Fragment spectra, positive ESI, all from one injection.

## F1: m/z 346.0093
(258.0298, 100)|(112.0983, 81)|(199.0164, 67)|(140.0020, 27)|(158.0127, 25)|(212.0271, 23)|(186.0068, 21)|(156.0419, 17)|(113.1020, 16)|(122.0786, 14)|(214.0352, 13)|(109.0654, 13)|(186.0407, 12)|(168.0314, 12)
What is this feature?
No annotation. Retention 3080 s.

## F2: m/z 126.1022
(96.0689, 100)|(109.0760, 33) C6H9N2+ (NH3 lost)|(97.0749, 25)|(95.0594, 23) C5H7N2+ (CH5N lost)|(84.0452, 16)|(126.1026, 14) C6H12N3+ precursor|(41.0389, 9) C3H5+ (C3H7N3 lost)|(68.0491, 9) C4H6N+ (C2H6N2 lost)|(58.0664, 7)|(85.0478, 5)|(54.9461, 3)
Annotation?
Ion formula C6H12N3+; adduct and structure open. Possibly formed in the source. Retention 2472 s.

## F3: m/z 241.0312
(120.0119, 100) C3H6NO2S+|(74.0242, 68) C2H4NO2+|(151.9821, 45)|(74.0053, 25) C2H4NS+|(73.0381, 15)|(113.0587, 10)|(121.0756, 6)|(122.0252, 5)|(193.1000, 5)|(58.9941, 5)|(99.0674, 4)|(125.0600, 4)|(200.1077, 4)|(160.9667, 4)
What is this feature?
[M+H]+, C6H12N2O4S2, NC(CSSCC(N)C(=O)O)C(=O)O, Cystine [level 2]. (Organic acids and derivatives > Carboxylic acids and derivatives). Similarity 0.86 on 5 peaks. Retention 3474 s.

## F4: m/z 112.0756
(41.0391, 100) C3H5+ (C3H5NO lost)|(56.0501, 68) C3H6N+ (C3H4O lost)|(84.0805, 57) C5H10N+ (CO lost)|(67.0540, 47) C5H7+ (CH3NO lost)|(84.0435, 29) C4H6NO+ (C2H4 lost)|(112.0753, 19) C6H10NO+ precursor|(69.0693, 19) C5H9+ (HNCO lost)|(65.0382, 18) C5H5+ (CH5NO lost)|(42.0336, 15) C2H4N+ (C4H6O lost)|(55.0414, 14)|(97.0752, 12)|(95.0591, 11)|(44.0135, 11) CH2NO+ (C5H8 lost)|(78.0433, 10)
Best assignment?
Ion C6H10NO+, likely [M+H]+ of C6H9NO; structure open. Retention 2841 s.
Chance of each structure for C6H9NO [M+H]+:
- 2,3,4,5-tetrahydropyridine-6-carbaldehyde, O=CC1=NCCCC1 (32%)
- 1,2,3,4-tetrahydropyridine-5-carbaldehyde, O=CC1=CNCCC1 (8%)
- not listed (60%)

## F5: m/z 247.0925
(132.0651, 100) C5H10NO3+|(160.0601, 81) C6H10NO4+ (C3H5NO2 lost)|(114.0548, 35) C5H8NO2+|(102.0547, 22) C4H8NO2+|(88.0388, 19) C3H6NO2+|(86.0600, 18) C4H8NO+|(74.0604, 12) C3H8NO+|(60.0440, 11) C2H6NO+|(116.0681, 8)|(188.0779, 7)|(130.0480, 4)|(42.0337, 4) C2H4N+|(55.0547, 4)|(44.0553, 4)
What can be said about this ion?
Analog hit: EDTA | O=C(O)CN(CCN(CC(=O)O)CC(=O)O)CC(=O)O | [M+H]+ | delta -46.0055 | -CH2O2. So [M+H]+ of C9H14N2O6. The scaffold is a hypothesis. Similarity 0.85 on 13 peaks. Retention 3570 s.

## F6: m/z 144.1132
(84.0805, 100) C5H10N+ (CH4N2O lost)|(67.0541, 84) C5H7+ (CH7N3O lost)|(144.1149, 49)|(85.0643, 37) C5H9O+ (CH5N3 lost)|(60.0546, 35)|(43.0296, 29)|(41.0384, 17) C3H5+|(98.0980, 15)|(102.0902, 12)|(56.0494, 11) C3H6N+ (C3H8N2O lost)|(43.0174, 9) C2H3O+|(72.0800, 8) C4H10N+ (C2H4N2O lost)|(57.0699, 8)|(54.0333, 4)
Identity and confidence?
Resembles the [M+H]+ spectrum of 4-guanidinobutanoic acid (NC(N)=NCCCC(=O)O, m/z 146.0924); the precursor differs by +CH2 -O. Formula C6H13N3O, [M+H]+. The link is tentative. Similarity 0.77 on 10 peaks. Retention 2630 s.

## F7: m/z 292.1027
(97.0275, 100) C5H5O2+|(226.0704, 90) C10H12NO5+ (CH6O3 lost)|(142.0500, 54) C6H8NO3+|(114.0537, 47)|(274.0911, 46) C11H16NO7+ (H2O lost)|(96.0440, 38) C5H6NO+|(84.0459, 33)|(292.1000, 31) C11H18NO8+ precursor|(161.0685, 30)|(102.0528, 27)|(43.0184, 26) C2H3O+|(210.0761, 24) C10H12NO4+ (CH6O4 lost)|(246.0963, 20) C10H16NO6+ (CH2O2 lost)|(130.0505, 19) C5H8NO3+
Best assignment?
Ion formula C11H18NO8+; adduct and structure open. Class: Carboxylic acids and derivatives. Retention 2674 s.

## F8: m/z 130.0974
(43.0544, 100) C3H7+ (C2H5N3O lost)|(71.0499, 74) C4H7O+ (CH5N3 lost)|(70.0663, 31)|(57.0704, 25) C4H9+ (CH3N3O lost)|(60.0550, 23)|(41.0390, 20) C3H5+ (C2H7N3O lost)|(56.0493, 14) C3H6N+ (C2H6N2O lost)|(45.0333, 12) C2H5O+ (C3H7N3 lost)|(44.0493, 8) C2H6N+ (C3H6N2O lost)|(60.0796, 7)|(85.0732, 6)|(102.0342, 5)|(67.0517, 5)|(84.0446, 4)
What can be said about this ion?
Ion C5H12N3O+, likely [M+H]+ of C5H11N3O; structure open. Retention 2671 s.
Chance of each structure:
- 4-guanidinobutanal, N=C(N)NCCCC=O as [M+H]+ (34%)
- 1-(diaminomethylidene)pyrrolidin-1-ium-2-ol, NC(N)=[N+]1CCCC1O as [M+H]+ (11%)
- not listed (55%)

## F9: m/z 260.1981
(144.1025, 100) C7H14NO2+|(100.0748, 86) C5H10NO+|(84.0802, 41) C5H10N+|(171.1486, 19) C9H19N2O+ (C3H7NO2 lost)|(155.0403, 15)|(110.0155, 10)|(129.1337, 9)|(100.8634, 6)|(84.1054, 2)|(100.1140, 2)
Best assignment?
Ion C12H26N3O3+, likely [M+H]+ of C12H25N3O3; structure open. Class: Carboxylic acids and derivatives. Retention 2508 s.
Chance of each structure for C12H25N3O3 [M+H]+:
- CC(=O)NCCCNCCCCNCCC(=O)O (in silico) (22%)
- not listed (78%)

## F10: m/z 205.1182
(72.0808, 100) C4H10N+|(116.0705, 27) C5H10NO2+ (C3H7NO2 lost)|(44.0498, 26) C2H6N+|(70.0653, 13) C4H8N+|(132.0660, 10) C5H10NO3+ (C3H7NO lost)|(130.0791, 10)|(56.0484, 6) C3H6N+|(205.1187, 6) C8H17N2O4+ precursor|(145.0981, 6)|(160.0579, 5)|(73.0252, 4)|(188.0677, 3)|(107.0444, 3)|(135.1106, 3)
Best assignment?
Ion C8H17N2O4+, likely [M+H]+ of C8H16N2O4; structure open. Class: Carboxylic acids and derivatives. Retention 3519 s.

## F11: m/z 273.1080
(208.0595, 100) C10H10NO4+ (CH7NO2 lost)|(130.0509, 100)|(97.0293, 98) C5H5O2+|(162.0550, 94) C9H8NO2+|(81.0333, 76) C5H5O+|(194.0815, 50) C10H12NO3+ (CH5NO3 lost)|(134.0590, 48) C8H8NO+|(86.0602, 43) C4H8NO+|(180.0656, 38) C9H10NO3+ (C2H7NO3 lost)|(43.0179, 38) C2H3O+|(84.0434, 36) C4H6NO+|(192.0651, 26) C10H10NO3+ (CH7NO3 lost)|(238.0686, 26)|(136.0768, 24)
Best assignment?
Ion formula C11H17N2O6+; adduct and structure open. Retention 2385 s.

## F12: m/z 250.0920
(112.0395, 100) C5H6NO2+|(60.0445, 97) C2H6NO+|(130.0496, 61) C5H8NO3+|(106.0502, 50) C3H8NO3+|(88.0388, 47) C3H6NO2+|(97.0269, 47)|(69.0330, 45) C4H5O+|(74.0586, 42)|(124.0367, 38)|(161.0656, 28)|(84.0441, 26) C4H6NO+|(118.0473, 24)|(102.0528, 23)|(42.0331, 22) C2H4N+
Which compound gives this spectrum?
Ion formula C9H16NO7+; adduct and structure open. Retention 2440 s.

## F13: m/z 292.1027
(226.0702, 100) C10H12NO5+ (CH6O3 lost)|(130.0492, 72) C5H8NO3+|(246.0960, 58) C10H16NO6+ (CH2O2 lost)|(142.0517, 58)|(160.0602, 52) C6H10NO4+|(97.0281, 52) C5H5O2+|(68.0499, 43) C4H6N+|(69.0325, 43) C4H5O+|(208.0595, 41) C10H10NO4+ (CH8O4 lost)|(126.0547, 34) C6H8NO2+|(114.0540, 31) C5H8NO2+|(127.0406, 27) C9H5N+•|(85.0289, 25) C4H5O2+|(274.0946, 24)
Identity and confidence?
Ion formula C11H18NO8+; adduct and structure open. Class: Carboxylic acids and derivatives. Retention 2640 s.

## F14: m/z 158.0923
(70.0652, 100) C4H8N+ (C2H4N2O2 lost)|(112.0859, 36) C5H10N3+ (CH2O2 lost)|(95.0586, 17)|(55.0290, 13) C2H3N2+|(58.0636, 13)|(116.0700, 10) C5H10NO2+ (CH2N2 lost)|(46.0281, 7) CH4NO+|(158.0942, 5)|(141.0645, 4)|(57.0700, 3)|(81.0685, 3)|(97.0753, 3)|(116.0916, 2)
Which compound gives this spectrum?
Ion C6H12N3O2+, likely [M+H]+ of C6H11N3O2; structure open. Class: Carboxylic acids and derivatives. Retention 2685 s.
Chance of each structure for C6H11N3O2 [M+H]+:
- 2-amino-5-(cyanoamino)pentanoic acid, N#CNCCCC(N)C(=O)O (30%)
- NC1=NCCCC(C(=O)O)N1 (23%)
- 2-amino-2-(propyliminomethylimino)acetic acid, CCCN=CN=C(N)C(=O)O (4%)
- not listed (43%)

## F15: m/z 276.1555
(84.0807, 100) C5H10N+|(130.0858, 73) C6H12NO2+|(84.0438, 35) C4H6NO+|(147.1128, 28) C6H15N2O2+|(130.0494, 20) C5H8NO3+|(129.1016, 19) C6H13N2O+|(152.1093, 7)|(82.0648, 6) C5H8N+|(148.1158, 6)|(67.0553, 5)|(167.0692, 4)|(97.0274, 4)|(241.1179, 3)|(55.0544, 3)
Which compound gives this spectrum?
[M+H]+ of C11H21N3O5; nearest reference NC(CCCCNC(=O)CCC(N)C(=O)O)C(=O)O, or a close isomer. Compound class: Carboxylic acids and derivatives. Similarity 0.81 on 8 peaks. Retention 3609 s.

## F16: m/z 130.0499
(56.0497, 100) C3H6N+ (C2H2O3 lost)|(41.0390, 17) C3H5+ (C2H3NO3 lost)|(73.0298, 11)|(130.0488, 11) C5H8NO3+ precursor|(100.9317, 9)|(60.9850, 8)|(74.0965, 6)|(57.0564, 6)|(57.0698, 4)|(59.0130, 4)|(69.0684, 3)
Which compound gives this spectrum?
Ion formula C5H8NO3+; adduct and structure open. Class: Carboxylic acids and derivatives. Possibly formed in the source. Retention 3515 s.

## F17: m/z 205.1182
(72.0811, 100) C4H10N+|(116.0707, 61) C5H10NO2+ (C3H7NO2 lost)|(114.0533, 16)|(44.0497, 12) C2H6N+|(56.0494, 9) C3H6N+|(42.0340, 9) C2H4N+|(188.0820, 7)|(60.0432, 6)|(70.0653, 6) C4H8N+|(130.0760, 6)|(145.0173, 5)|(163.0995, 3)|(160.0603, 2)
Which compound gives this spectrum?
Ion C8H17N2O4+, likely [M+H]+ of C8H16N2O4; structure open. Class: Carboxylic acids and derivatives. Retention 3486 s.

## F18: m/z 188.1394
(84.0809, 100) C5H10N+|(143.1184, 21) C7H15N2O+ (CH3NO lost)|(42.0340, 11) C2H4N+|(85.0643, 11) C5H9O+|(102.0914, 10) C5H12NO+ (C3H6N2O lost)|(73.0480, 10)|(130.0819, 8)|(188.1362, 6)|(72.9355, 5)|(145.0856, 4)|(112.0742, 3)|(41.0379, 2)
What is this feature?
Tentative: NIL (C8H17N3O2, [M+H]+), CC(N)=NCCCCC(N)C(=O)O, or a close isomer. Belongs to Carboxylic acids and derivatives. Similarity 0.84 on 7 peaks. Retention 2515 s.

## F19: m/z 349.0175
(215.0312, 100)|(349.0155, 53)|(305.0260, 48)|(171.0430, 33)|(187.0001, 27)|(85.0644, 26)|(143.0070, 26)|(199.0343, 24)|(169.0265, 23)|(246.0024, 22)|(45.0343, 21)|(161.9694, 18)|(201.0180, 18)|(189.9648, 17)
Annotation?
No confident match or formula. Retention 3353 s.

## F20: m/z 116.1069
(67.0545, 100) C5H7+ (CH7NO lost)|(41.0386, 47) C3H5+ (C3H9NO lost)|(57.0701, 32) C4H9+ (C2H5NO lost)|(70.0646, 27) C4H8N+ (C2H6O lost)|(57.0559, 15)|(72.0815, 14) C4H10N+ (C2H4O lost)|(43.0173, 13) C2H3O+ (C4H11N lost)|(116.1085, 13)|(65.0391, 13)|(42.0335, 12) C2H4N+ (C4H10O lost)|(44.0505, 9)|(98.0924, 5)|(58.0738, 5)
What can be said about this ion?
Ion formula C6H14NO+; adduct and structure open. Retention 2593 s.

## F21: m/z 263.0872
(130.0494, 100) C5H8NO3+|(102.0550, 28) C4H8NO2+|(56.0491, 18) C3H6N+|(151.0745, 9)|(116.0697, 8) C5H10NO2+|(84.0822, 7)|(160.0608, 7) C6H10NO4+|(85.1004, 5) C6H13+|(86.0599, 4) C4H8NO+
Which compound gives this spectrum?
Ion C9H15N2O7+, likely [M+H]+ of C9H14N2O7; structure open. Class: Carboxylic acids and derivatives. Retention 3537 s.
Chance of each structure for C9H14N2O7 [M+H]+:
- O=CN(CCN(CC(=O)O)CC(=O)O)CC(=O)O (in silico) (21%)
- not listed (79%)

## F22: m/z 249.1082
(116.0698, 100) C5H10NO2+|(44.0500, 28) C2H6N+|(132.0670, 13)|(114.0559, 8)|(160.0626, 6)|(88.0745, 4)|(86.0598, 3)|(59.0487, 3)|(102.0541, 3)|(70.0644, 2)
Identity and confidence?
Ion C9H17N2O6+, likely [M+H]+ of C9H16N2O6; structure open. Class: Carboxylic acids and derivatives. Retention 3496 s.
Chance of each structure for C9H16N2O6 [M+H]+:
- 2-[2-[bis(carboxymethyl)amino]ethyl-methylamino]acetic acid, CN(CCN(CC(=O)O)CC(=O)O)CC(=O)O (39%)
- CC(NCCN(CC(=O)O)CC(=O)O)C(=O)O (in silico) (3%)
- not listed (58%)

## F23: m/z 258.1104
(104.1069, 100) C5H14NO+|(124.9999, 32) C2H6O4P+|(168.8623, 20)|(58.0667, 19)|(86.0964, 15) C5H12N+|(239.9789, 14)|(184.0695, 12)|(71.0843, 12)|(241.0997, 8)|(110.0953, 7) C7H12N+|(170.0204, 7) C3H9NO5P+ (C5H12O lost)|(60.0794, 7)|(147.1117, 6)|(213.1260, 6)
What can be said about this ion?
Ion formula C8H21NO6P+; adduct and structure open. Class: Glycerophospholipids. Retention 2257 s.

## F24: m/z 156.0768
(110.0703, 100) C5H8N3+ (CH2O2 lost)|(83.0601, 38) C4H7N2+ (C2H3NO2 lost)|(93.0441, 29) C5H5N2+ (CH5NO2 lost)|(82.0525, 17)|(95.0592, 9)|(55.9342, 6)|(41.0396, 4)|(81.0438, 3)|(82.9462, 3)|(43.0154, 3)
Annotation?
Best ion formula, uncertain: C6H10N3O2+. This ion alone may not settle the call. Retention 2365 s.

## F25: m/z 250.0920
(97.0280, 100) C5H5O2+|(69.0342, 65) C4H5O+|(43.0178, 33) C2H3O+|(248.1778, 33)|(130.0488, 31) C5H8NO3+|(60.0441, 30) C2H6NO+|(84.0452, 26) C4H6NO+|(81.0328, 22) C5H5O+|(96.0497, 20)|(114.0543, 20) C5H8NO2+|(88.0386, 19) C3H6NO2+|(106.0482, 18)|(118.0492, 18) C4H8NO3+|(140.0703, 17) C7H10NO2+
Annotation?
Ion formula C9H16NO7+; adduct and structure open. Retention 2475 s.
Chance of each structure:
- CC(=O)NC1C(C(=O)O)OC(CO)C(O)C1O as [M+H]+ (10%)
- CC(=O)NC1C(O)C(O)C(CO)OC1(O)C=O as [M+H]+ (4%)
- O-(alpha-mannosyl)-serine, NC(COC1OC(CO)C(O)C(O)C1O)C(=O)O as [M+H-H2O]+ (4%)
- not listed (82%)

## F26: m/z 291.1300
(160.0602, 100) C6H10NO4+|(158.0929, 76) C6H12N3O2+|(130.0502, 45) C5H8NO3+|(132.0662, 44) C5H10NO3+|(159.0759, 41) C6H11N2O3+|(246.1071, 33) C9H16N3O5+ (CH3NO lost)|(247.0930, 25) C9H15N2O6+ (CH4N2 lost)|(190.1126, 25)|(88.0397, 25) C3H6NO2+|(78.9840, 14)|(87.0563, 13)|(118.0877, 13)|(100.0626, 13)|(101.0430, 12)
Best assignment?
Ion C10H19N4O6+, likely [M+H]+ of C10H18N4O6; structure open. Class: Carboxylic acids and derivatives. Retention 3517 s.
Chance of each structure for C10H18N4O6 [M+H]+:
- NC(=O)CN(CCN(CC(=O)O)CC(=O)O)CC(N)=O (48%)
- NC(=O)CN(CCN(CC(N)=O)CC(=O)O)CC(=O)O (15%)
- NC(=O)CN(CCN(CNC=O)CC(=O)O)COC=O (4%)
- not listed (33%)

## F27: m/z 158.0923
(70.0647, 100) C4H8N+ (C2H4N2O2 lost)|(112.0863, 27) C5H10N3+ (CH2O2 lost)|(116.0704, 16) C5H10NO2+ (CH2N2 lost)|(158.0914, 15) C6H12N3O2+ precursor|(112.1109, 4)|(98.0604, 4)|(72.9371, 4)|(71.0457, 4)|(113.0705, 3)|(43.0184, 3)|(85.0758, 2)|(43.0299, 2)|(95.0599, 2)|(46.0299, 2)
Annotation?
Ion C6H12N3O2+, likely [M+H]+ of C6H11N3O2; structure open. Class: Carboxylic acids and derivatives. Retention 2715 s.
Chance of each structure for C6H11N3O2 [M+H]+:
- 2-amino-5-(cyanoamino)pentanoic acid, N#CNCCCC(N)C(=O)O (30%)
- NC1=NCCCC(C(=O)O)N1 (23%)
- 2-amino-2-(propyliminomethylimino)acetic acid, CCCN=CN=C(N)C(=O)O (4%)
- not listed (43%)

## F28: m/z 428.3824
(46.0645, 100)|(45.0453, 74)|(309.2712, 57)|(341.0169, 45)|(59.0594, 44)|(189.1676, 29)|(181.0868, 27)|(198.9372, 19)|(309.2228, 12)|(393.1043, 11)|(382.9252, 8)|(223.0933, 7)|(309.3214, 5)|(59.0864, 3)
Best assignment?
Unassigned. Retention 3251 s.

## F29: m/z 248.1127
(85.0283, 100) C4H5O2+|(60.0808, 18) C3H10N+|(103.0375, 11)|(59.0744, 11)|(204.1242, 6)|(57.0317, 5)|(189.0405, 4)|(162.1120, 4)|(71.0691, 3)|(122.0726, 3)|(164.0693, 3)
What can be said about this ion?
acylcarnitine; CAR 3:1;O2; C10H17NO6; [M+H]+. Retention 2282 s.

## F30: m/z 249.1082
(116.0701, 100) C5H10NO2+|(44.0498, 19) C2H6N+|(160.0592, 17) C6H10NO4+ (C3H7NO2 lost)|(132.0661, 14) C5H10NO3+|(70.0650, 11) C4H8N+|(60.0445, 8) C2H6NO+|(74.0608, 5) C3H8NO+|(117.0725, 4)|(114.0552, 4) C5H8NO2+|(148.1184, 3)|(135.0404, 3)|(205.0852, 3)|(57.0560, 3)|(136.1105, 2)
What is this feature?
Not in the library, but it fragments like EDTA (O=C(O)CN(CCN(CC(=O)O)CC(=O)O)CC(=O)O) offset by -43.9898 = -CO2. That gives C9H16N2O6 ([M+H]+). The link is tentative. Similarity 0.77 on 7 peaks. Retention 3531 s.

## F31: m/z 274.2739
(274.2740, 100) C16H36NO2+ precursor|(102.0912, 21) C5H12NO+|(106.0855, 17) C4H12NO2+|(88.0751, 11) C4H10NO+|(256.2620, 10) C16H34NO+ (H2O lost)|(70.0650, 7) C4H8N+|(43.0550, 6)|(60.0445, 5)|(127.0764, 4)|(98.0976, 4)|(57.0691, 4) C4H9+|(161.0707, 4)|(168.8711, 4)|(44.0497, 3)
Best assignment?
Level 3: C16H35NO2 | [M+H]+ | Lauryldiethanolamine or isomer | CCCCCCCCCCCCN(CCO)CCO Chain isomers are possible. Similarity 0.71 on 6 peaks. Retention 2621 s.

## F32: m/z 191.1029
(58.0655, 100) C3H8N+|(116.0702, 29) C5H10NO2+ (C2H5NO2 lost)|(93.0697, 20)|(56.0489, 19) C3H6N+|(94.0638, 16)|(150.0714, 14)|(102.0550, 13) C4H8NO2+ (C3H7NO2 lost)|(160.0612, 11) C6H10NO4+ (CH5N lost)|(45.0333, 10) C2H5O+|(147.0900, 6)|(114.0512, 4)|(95.0202, 3)|(117.0716, 2)
What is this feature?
Ion C7H15N2O4+, likely [M+H]+ of C7H14N2O4; structure open. Class: Carboxylic acids and derivatives. Retention 3548 s.

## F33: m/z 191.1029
(58.0654, 100) C3H8N+|(132.0647, 19) C5H10NO3+ (C2H5NO lost)|(116.0690, 16)|(150.0668, 12)|(67.0546, 11) C5H7+|(74.0601, 9) C3H8NO+|(114.0537, 9)|(88.0383, 8) C3H6NO2+|(83.0480, 7)|(44.0496, 5) C2H6N+|(70.0649, 5) C4H8N+|(173.0930, 4)|(94.0640, 2)|(58.9834, 2)
What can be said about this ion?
Ion formula C7H15N2O4+; adduct and structure open. Class: Carboxylic acids and derivatives. Retention 3508 s.

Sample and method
Organism: Homo sapiens
Instrument: 6545 Q-TOF LC/MS
Dose: 10 uL injection
Data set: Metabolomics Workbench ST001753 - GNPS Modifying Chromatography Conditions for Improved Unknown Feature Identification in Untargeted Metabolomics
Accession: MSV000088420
